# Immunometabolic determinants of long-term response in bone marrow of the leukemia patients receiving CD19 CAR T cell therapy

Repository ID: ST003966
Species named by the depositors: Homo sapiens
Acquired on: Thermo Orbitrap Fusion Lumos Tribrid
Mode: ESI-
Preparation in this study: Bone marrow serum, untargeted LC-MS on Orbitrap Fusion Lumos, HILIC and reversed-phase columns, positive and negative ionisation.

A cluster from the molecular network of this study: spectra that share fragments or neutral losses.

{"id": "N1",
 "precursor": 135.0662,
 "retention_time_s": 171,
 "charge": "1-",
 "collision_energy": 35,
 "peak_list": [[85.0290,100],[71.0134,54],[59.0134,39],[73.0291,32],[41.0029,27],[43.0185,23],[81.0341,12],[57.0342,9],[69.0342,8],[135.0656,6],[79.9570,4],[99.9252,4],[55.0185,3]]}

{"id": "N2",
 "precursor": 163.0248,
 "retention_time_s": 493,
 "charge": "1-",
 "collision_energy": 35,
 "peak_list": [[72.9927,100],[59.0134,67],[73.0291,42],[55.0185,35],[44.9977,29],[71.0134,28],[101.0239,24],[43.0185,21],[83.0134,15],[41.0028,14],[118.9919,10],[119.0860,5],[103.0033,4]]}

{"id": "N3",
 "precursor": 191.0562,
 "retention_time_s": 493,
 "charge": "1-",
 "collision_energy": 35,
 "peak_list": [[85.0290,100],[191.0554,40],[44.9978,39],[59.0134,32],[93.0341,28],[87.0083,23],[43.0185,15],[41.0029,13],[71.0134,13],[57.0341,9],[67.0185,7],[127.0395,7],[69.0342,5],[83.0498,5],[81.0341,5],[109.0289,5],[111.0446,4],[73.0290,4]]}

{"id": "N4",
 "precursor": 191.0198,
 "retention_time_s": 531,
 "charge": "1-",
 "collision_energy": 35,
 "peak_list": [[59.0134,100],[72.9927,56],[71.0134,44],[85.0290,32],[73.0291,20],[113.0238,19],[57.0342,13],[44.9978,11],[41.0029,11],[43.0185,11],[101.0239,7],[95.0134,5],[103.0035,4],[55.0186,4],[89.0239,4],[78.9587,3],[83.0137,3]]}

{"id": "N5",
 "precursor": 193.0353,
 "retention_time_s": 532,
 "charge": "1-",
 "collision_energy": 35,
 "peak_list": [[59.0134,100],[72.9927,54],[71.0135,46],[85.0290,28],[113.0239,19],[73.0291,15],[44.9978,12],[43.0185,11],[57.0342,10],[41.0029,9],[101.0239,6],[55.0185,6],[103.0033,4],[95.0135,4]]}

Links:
N5 vs N4: delta m/z 2.0155, +H2
N5 vs N2: delta m/z 30.0105, +CH2O
N5 vs N3: delta m/z 1.9792, +O -CH2
N3 vs N1: delta m/z 55.9899, +C2O2

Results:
N5: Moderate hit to 2,3,4,5-tetrahydroxy-6-oxohexanoic acid, O=CC(O)C(O)C(O)C(O)C(=O)O; C6H10O7 as [M-H]-. The formula is firmer than the structure. The spectrum does not separate it from Glucuronic acid (O=C(O)C1OC(O)C(O)C(O)C1O). Compound class: Organic oxygen compounds / Organooxygen compounds.
N4: Likely formula C6H8O7 ([M-H]-, ion C6H7O7-).
N2: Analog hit: 2,3,4,5-tetrahydroxy-6-oxohexanoic acid | O=CC(O)C(O)C(O)C(O)C(=O)O | [M-H]- | delta -30.0106 | -CH2O. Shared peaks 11, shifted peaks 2. That gives C5H8O6 ([M-H]-). Treat the relationship as a lead only.
N3: C7H12O6, seen as [M-H]-. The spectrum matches Quinic acid, OC1C(O)CC(O)(C(=O)O)CC1O (MSI level 2). Belongs to Organic oxygen compounds / Organooxygen compounds.
N1: Tentative composition C5H11O4-. This ion alone may not settle the call.
